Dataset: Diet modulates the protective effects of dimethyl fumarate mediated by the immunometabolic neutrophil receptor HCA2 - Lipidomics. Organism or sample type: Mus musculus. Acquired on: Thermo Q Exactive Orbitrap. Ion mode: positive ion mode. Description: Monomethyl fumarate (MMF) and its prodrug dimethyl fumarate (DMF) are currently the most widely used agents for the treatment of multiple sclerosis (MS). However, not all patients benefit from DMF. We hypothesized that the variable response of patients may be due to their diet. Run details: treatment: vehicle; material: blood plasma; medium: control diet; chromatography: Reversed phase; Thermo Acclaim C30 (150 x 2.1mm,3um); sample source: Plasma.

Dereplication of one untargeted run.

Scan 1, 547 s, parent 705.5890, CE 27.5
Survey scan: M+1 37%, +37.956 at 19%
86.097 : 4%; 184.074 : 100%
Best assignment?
Level 3: SM 34:0;O2 | C39H81N2O6P | [M+H]+. Sum composition; the individual chains are not resolved.
Fragment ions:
- m/z 184.074 C5H15NO4P+

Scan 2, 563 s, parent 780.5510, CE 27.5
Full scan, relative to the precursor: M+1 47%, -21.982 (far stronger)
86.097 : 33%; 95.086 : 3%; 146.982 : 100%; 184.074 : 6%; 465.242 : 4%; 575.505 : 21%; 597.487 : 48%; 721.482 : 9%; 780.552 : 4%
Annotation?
Ion formula C42H80NNaO8P+; adduct and structure open.
Fragment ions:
- m/z 780.552 C42H80NNaO8P+ precursor
- m/z 721.482 C39H71NaO8P+ (C3H9N lost)
- m/z 465.242 C23H39NaO6P+
- m/z 146.982 C2H5NaO4P+
- m/z 86.097 C5H12N+

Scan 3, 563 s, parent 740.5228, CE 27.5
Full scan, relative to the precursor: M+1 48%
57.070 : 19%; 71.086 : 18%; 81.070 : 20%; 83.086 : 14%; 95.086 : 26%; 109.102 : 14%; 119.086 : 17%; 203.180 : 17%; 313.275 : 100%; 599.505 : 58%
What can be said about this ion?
Ion formula C41H75NO8P+; adduct and structure open. Likely class: Glycerophospholipids.
Fragment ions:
- m/z 599.505 C39H67O4+ (C2H8NO4P lost)
- m/z 313.275 C19H37O3+
- m/z 203.180 C15H23+
- m/z 119.086 C9H11+
- m/z 109.102 C8H13+
- m/z 95.086 C7H11+
- m/z 83.086 C6H11+
- m/z 81.070 C6H9+
- m/z 71.086 C5H11+
- m/z 57.070 C4H9+

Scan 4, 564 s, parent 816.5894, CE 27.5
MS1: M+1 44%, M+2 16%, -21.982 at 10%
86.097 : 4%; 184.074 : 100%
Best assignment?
C48H83NO7P+; most likely C48H82NO7P as [M+H]+. No structure assigned.
Fragment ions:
- m/z 184.074 C5H15NO4P+
- m/z 86.097 C5H12N+

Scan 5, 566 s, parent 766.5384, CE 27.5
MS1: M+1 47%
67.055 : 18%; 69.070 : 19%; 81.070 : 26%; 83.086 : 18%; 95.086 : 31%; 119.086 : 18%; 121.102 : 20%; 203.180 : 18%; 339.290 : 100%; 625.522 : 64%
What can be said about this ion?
Ion formula C43H77NO8P+; adduct and structure open.
Fragment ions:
- m/z 625.522 C41H69O4+ (C2H8NO4P lost)
- m/z 339.290 C21H39O3+
- m/z 203.180 C15H23+
- m/z 121.102 C9H13+
- m/z 119.086 C9H11+
- m/z 95.086 C7H11+
- m/z 83.086 C6H11+
- m/z 81.070 C6H9+
- m/z 69.070 C5H9+
- m/z 67.055 C5H7+

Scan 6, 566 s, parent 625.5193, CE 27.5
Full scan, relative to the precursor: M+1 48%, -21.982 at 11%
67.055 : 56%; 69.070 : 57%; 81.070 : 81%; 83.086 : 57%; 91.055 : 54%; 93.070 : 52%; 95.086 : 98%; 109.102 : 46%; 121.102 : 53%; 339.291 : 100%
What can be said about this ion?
Ion formula C41H69O4+; adduct and structure open.
Fragment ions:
- m/z 339.291 C21H39O3+
- m/z 121.102 C9H13+
- m/z 109.102 C8H13+
- m/z 95.086 C7H11+
- m/z 93.070 C7H9+
- m/z 91.055 C7H7+
- m/z 83.086 C6H11+
- m/z 81.070 C6H9+
- m/z 69.070 C5H9+
- m/z 67.055 C5H7+

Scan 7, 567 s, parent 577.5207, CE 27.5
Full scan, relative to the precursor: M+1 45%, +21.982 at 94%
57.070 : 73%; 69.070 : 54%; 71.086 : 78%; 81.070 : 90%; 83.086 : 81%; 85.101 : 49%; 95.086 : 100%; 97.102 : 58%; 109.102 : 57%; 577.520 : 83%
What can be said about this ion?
Ion formula C37H69O4+; adduct and structure open.
Fragment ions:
- m/z 577.520 C37H69O4+ precursor
- m/z 109.102 C8H13+
- m/z 97.102 C7H13+
- m/z 95.086 C7H11+
- m/z 85.101 C6H13+
- m/z 83.086 C6H11+
- m/z 81.070 C6H9+
- m/z 71.086 C5H11+
- m/z 69.070 C5H9+
- m/z 57.070 C4H9+

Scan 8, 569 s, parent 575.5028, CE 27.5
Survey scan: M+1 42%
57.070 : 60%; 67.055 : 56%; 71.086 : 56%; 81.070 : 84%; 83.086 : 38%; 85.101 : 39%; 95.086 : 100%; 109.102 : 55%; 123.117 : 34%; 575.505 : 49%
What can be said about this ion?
Ion formula C37H67O4+; adduct and structure open.
Fragment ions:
- m/z 575.505 C37H67O4+ precursor
- m/z 123.117 C9H15+
- m/z 109.102 C8H13+
- m/z 95.086 C7H11+
- m/z 85.101 C6H13+
- m/z 83.086 C6H11+
- m/z 81.070 C6H9+
- m/z 71.086 C5H11+
- m/z 67.055 C5H7+
- m/z 57.070 C4H9+

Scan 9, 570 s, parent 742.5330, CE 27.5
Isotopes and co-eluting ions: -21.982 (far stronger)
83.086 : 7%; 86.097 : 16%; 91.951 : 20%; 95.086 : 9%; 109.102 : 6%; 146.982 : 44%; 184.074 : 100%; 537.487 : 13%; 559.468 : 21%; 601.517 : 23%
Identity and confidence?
Ion formula C39H78NNaO8P+; adduct and structure open. This ion alone may not settle the call.
Fragment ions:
- m/z 601.517 C37H70NaO4+ (C2H8NO4P lost)
- m/z 146.982 C2H5NaO4P+
- m/z 109.102 C8H13+
- m/z 95.086 C7H11+
- m/z 86.097 C5H12N+
- m/z 83.086 C6H11+

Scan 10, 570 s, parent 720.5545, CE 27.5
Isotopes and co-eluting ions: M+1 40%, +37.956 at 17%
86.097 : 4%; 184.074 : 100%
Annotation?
Ion formula C39H79NO8P+; adduct and structure open.
Fragment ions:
- m/z 184.074 C5H15NO4P+

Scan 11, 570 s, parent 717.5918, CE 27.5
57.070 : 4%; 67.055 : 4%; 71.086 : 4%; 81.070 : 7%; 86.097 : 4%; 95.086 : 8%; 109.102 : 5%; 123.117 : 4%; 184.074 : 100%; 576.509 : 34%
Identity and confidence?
C40H82N2O6P+; most likely C40H81N2O6P as [M+H]+. No structure assigned.
Fragment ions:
- m/z 184.074 C5H15NO4P+
- m/z 123.117 C9H15+
- m/z 109.102 C8H13+
- m/z 95.086 C7H11+
- m/z 86.097 C5H12N+
- m/z 81.070 C6H9+
- m/z 71.086 C5H11+
- m/z 67.055 C5H7+
- m/z 57.070 C4H9+

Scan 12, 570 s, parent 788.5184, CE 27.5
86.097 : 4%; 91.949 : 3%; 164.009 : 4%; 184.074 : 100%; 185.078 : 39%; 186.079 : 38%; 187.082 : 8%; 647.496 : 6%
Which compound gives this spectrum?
Ion formula C43H76NNaO8P+; adduct and structure open. Likely class: Glycerophospholipids. This ion alone may not settle the call.
Fragment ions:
- m/z 86.097 C5H12N+

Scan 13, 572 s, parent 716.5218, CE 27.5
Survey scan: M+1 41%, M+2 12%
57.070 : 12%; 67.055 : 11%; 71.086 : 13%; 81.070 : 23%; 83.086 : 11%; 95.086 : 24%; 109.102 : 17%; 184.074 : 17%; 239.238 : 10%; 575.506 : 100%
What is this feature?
Ion formula C39H75NO8P+; adduct and structure open. Likely class: Glycerophospholipids.
Fragment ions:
- m/z 575.506 C37H67O4+ (C2H8NO4P lost)
- m/z 239.238 C16H31O+
- m/z 184.074 C5H15NO4P+
- m/z 109.102 C8H13+
- m/z 95.086 C7H11+
- m/z 83.086 C6H11+
- m/z 81.070 C6H9+
- m/z 71.086 C5H11+
- m/z 67.055 C5H7+
- m/z 57.070 C4H9+

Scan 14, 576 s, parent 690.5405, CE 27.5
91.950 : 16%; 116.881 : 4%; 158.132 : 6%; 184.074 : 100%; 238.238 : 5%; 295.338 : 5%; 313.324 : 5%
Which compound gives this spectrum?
Lipid: PC O-30:1 (C38H76NO7P, [M+H]+). Only the total of carbons and double bonds is known.
Fragment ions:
- m/z 295.338 C21H43+
- m/z 184.074 C5H15NO4P+

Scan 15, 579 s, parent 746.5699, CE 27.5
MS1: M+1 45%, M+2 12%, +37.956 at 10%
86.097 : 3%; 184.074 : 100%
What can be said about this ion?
C41H81NO8P+; most likely C41H80NO8P as [M+H]+. No structure assigned. Likely class: Glycerophospholipids.
Fragment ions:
- m/z 184.074 C5H15NO4P+

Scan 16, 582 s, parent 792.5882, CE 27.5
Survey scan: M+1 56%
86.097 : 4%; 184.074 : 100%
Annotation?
Lipid PC O-38:6 (C46H82NO7P, [M+H]+); chains and positions are not fixed.
Fragment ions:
- m/z 184.074 C5H15NO4P+
- m/z 86.097 C5H12N+

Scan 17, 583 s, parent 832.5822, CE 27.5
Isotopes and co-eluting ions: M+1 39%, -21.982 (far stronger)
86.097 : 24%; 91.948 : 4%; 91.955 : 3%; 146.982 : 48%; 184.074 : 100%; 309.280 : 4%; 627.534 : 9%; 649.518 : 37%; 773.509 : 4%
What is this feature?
Ion formula C46H84NNaO8P+; adduct and structure open.
Fragment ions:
- m/z 773.509 C43H75NaO8P+ (C3H9N lost)
- m/z 146.982 C2H5NaO4P+
- m/z 86.097 C5H12N+

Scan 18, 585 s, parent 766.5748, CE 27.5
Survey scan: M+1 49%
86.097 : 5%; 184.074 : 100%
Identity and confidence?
Ion formula C44H81NO7P+; adduct and structure open.
Fragment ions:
- m/z 184.074 C5H15NO4P+
- m/z 86.097 C5H12N+

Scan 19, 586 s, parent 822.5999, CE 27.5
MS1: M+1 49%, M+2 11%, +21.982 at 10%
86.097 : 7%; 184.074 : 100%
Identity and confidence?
Ion formula C47H85NO8P+; adduct and structure open. Likely class: Glycerophospholipids.
Fragment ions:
- m/z 184.074 C5H15NO4P+
- m/z 86.097 C5H12N+

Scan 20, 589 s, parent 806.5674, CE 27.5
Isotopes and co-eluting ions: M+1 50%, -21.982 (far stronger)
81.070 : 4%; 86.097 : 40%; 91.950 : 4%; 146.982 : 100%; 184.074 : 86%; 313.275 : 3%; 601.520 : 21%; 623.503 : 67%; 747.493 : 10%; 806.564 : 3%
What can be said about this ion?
Best ion formula, uncertain: C44H82NNaO8P+. Likely class: Glycerophospholipids.
Fragment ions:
- m/z 806.564 C44H82NNaO8P+ precursor
- m/z 747.493 C41H73NaO8P+ (C3H9N lost)
- m/z 146.982 C2H5NaO4P+
- m/z 86.097 C5H12N+

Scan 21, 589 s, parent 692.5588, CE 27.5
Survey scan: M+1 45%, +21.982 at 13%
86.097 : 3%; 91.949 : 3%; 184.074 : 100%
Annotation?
Lipid: PC O-30:0 (C38H78NO7P, [M+H]+).
Fragment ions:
- m/z 184.074 C5H15NO4P+

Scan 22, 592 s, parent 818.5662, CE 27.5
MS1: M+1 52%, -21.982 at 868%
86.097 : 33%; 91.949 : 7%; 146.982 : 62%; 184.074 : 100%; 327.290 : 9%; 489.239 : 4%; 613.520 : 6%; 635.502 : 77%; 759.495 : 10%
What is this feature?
Ion formula C45H82NNaO8P+; adduct and structure open.
Fragment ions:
- m/z 759.495 C42H73NaO8P+ (C3H9N lost)
- m/z 327.290 C20H39O3+
- m/z 146.982 C2H5NaO4P+
- m/z 86.097 C5H12N+

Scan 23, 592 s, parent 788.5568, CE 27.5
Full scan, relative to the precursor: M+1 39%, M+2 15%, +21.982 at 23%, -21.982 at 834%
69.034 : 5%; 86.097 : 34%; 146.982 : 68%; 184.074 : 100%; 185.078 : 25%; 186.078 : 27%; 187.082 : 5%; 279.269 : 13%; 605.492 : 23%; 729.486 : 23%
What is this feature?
Ion formula C44H80NNaO7P+; adduct and structure open.
Fragment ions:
- m/z 729.486 C41H71NaO7P+ (C3H9N lost)
- m/z 279.269 C19H35O+
- m/z 146.982 C2H5NaO4P+
- m/z 86.097 C5H12N+
- m/z 69.034 C4H5O+

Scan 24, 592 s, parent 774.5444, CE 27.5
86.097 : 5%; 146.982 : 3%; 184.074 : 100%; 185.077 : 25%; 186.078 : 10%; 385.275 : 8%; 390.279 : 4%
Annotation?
Ion formula C45H77NO7P+; adduct and structure open.
Fragment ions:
- m/z 184.074 C5H15NO4P+
- m/z 86.097 C5H12N+

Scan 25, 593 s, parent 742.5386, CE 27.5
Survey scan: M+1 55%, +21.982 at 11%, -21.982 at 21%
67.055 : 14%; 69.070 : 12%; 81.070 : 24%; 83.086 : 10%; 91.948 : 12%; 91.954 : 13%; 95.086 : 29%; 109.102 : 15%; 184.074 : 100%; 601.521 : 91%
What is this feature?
Ion formula C41H77NO8P+; adduct and structure open.
Fragment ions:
- m/z 601.521 C39H69O4+ (C2H8NO4P lost)
- m/z 184.074 C5H15NO4P+
- m/z 109.102 C8H13+
- m/z 95.086 C7H11+
- m/z 83.086 C6H11+
- m/z 81.070 C6H9+
- m/z 69.070 C5H9+
- m/z 67.055 C5H7+

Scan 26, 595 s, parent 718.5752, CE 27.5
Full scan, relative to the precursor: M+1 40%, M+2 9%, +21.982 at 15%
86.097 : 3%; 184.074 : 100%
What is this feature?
Lipid PC O-32:1 (C40H80NO7P, [M+H]+); chains and positions are not fixed.
Fragment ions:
- m/z 184.074 C5H15NO4P+

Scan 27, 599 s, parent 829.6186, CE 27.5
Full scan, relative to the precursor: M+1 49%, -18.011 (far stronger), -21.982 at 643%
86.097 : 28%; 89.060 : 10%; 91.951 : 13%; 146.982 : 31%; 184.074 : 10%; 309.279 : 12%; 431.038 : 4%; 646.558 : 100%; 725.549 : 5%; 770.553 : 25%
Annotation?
Lipid SM 42:5;O2 (C47H87N2O6P, [M+Na]+); chains and positions are not fixed.
Fragment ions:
- m/z 770.553 C44H78NNaO6P+ (C3H9N lost)
- m/z 146.982 C2H5NaO4P+
- m/z 86.097 C5H12N+

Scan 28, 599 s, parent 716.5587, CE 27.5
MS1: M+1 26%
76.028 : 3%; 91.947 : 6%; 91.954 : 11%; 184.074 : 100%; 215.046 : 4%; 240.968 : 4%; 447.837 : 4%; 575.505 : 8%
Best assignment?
ether phosphatidylcholine; PC O-32:2; C40H78NO7P; [M+H]+.
Fragment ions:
- m/z 575.505 C37H67O4+ (C3H12NO3P lost)
- m/z 184.074 C5H15NO4P+

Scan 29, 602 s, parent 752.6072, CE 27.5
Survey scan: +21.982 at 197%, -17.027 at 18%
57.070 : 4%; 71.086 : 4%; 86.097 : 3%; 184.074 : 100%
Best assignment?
Unassigned.

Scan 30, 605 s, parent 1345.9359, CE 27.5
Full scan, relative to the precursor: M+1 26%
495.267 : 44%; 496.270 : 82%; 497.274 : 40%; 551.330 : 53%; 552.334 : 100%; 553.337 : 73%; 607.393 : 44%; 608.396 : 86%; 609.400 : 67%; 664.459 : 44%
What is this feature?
Unknown.

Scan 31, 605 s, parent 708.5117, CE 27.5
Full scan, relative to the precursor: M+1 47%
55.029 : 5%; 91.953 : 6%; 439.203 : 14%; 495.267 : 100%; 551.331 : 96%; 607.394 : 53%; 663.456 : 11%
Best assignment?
Not annotated.

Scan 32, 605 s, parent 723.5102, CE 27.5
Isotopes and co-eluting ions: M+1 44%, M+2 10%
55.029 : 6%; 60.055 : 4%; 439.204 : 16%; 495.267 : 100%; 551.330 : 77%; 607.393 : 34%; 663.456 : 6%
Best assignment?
Unknown.

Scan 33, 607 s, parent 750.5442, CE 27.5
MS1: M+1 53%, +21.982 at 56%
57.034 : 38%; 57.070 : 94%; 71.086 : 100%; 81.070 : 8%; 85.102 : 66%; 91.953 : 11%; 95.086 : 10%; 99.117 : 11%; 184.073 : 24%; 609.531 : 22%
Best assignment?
Ion formula C43H77NO7P+; adduct and structure open.
Fragment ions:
- m/z 609.531 C41H69O3+ (C2H8NO4P lost)
- m/z 184.073 C5H15NO4P+
- m/z 99.117 C7H15+
- m/z 95.086 C7H11+
- m/z 85.102 C6H13+
- m/z 81.070 C6H9+
- m/z 71.086 C5H11+
- m/z 57.070 C4H9+
- m/z 57.034 C3H5O+

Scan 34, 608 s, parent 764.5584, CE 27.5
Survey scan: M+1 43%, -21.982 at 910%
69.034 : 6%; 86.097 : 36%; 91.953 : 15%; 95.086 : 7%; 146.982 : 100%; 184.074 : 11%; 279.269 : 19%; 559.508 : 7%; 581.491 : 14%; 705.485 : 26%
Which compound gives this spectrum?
C42H80NNaO7P+; most likely C42H80NO7P as [M+Na]+. No structure assigned.
Fragment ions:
- m/z 705.485 C39H71NaO7P+ (C3H9N lost)
- m/z 279.269 C19H35O+
- m/z 146.982 C2H5NaO4P+
- m/z 95.086 C7H11+
- m/z 86.097 C5H12N+
- m/z 69.034 C4H5O+

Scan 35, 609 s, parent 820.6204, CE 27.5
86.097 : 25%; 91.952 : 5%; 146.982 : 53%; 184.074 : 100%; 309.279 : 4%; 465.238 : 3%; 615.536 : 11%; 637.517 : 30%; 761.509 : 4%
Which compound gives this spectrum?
C48H87NO7P+; most likely C48H86NO7P as [M+H]+. No structure assigned. Likely class: Glycerophospholipids.
Fragment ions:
- m/z 615.536 C40H71O4+
- m/z 309.279 C20H37O2+
- m/z 184.074 C5H15NO4P+
- m/z 86.097 C5H12N+

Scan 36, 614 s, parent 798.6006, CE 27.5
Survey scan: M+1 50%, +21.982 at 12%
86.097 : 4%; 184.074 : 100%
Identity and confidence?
Best ion formula, uncertain: C45H85NO8P+.
Fragment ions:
- m/z 184.074 C5H15NO4P+
- m/z 86.097 C5H12N+

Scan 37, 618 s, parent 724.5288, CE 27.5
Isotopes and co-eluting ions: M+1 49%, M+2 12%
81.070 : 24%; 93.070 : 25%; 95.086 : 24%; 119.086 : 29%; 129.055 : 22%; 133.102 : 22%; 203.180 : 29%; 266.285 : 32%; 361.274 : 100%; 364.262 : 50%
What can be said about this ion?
Ion formula C41H75NO7P+; adduct and structure open. Likely class: Glycerophospholipids.
Fragment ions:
- m/z 364.262 C18H39NO4P+
- m/z 361.274 C23H37O3+
- m/z 266.285 C18H36N+
- m/z 203.180 C15H23+
- m/z 133.102 C10H13+
- m/z 129.055 C6H9O3+
- m/z 119.086 C9H11+
- m/z 95.086 C7H11+
- m/z 93.070 C7H9+
- m/z 81.070 C6H9+

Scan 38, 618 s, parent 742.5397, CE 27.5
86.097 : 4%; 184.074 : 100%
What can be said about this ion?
Lipid PE 36:3 (C41H76NO8P, [M+H]+); chains and positions are not fixed.
Fragment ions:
- m/z 184.074 C5H15NO4P+
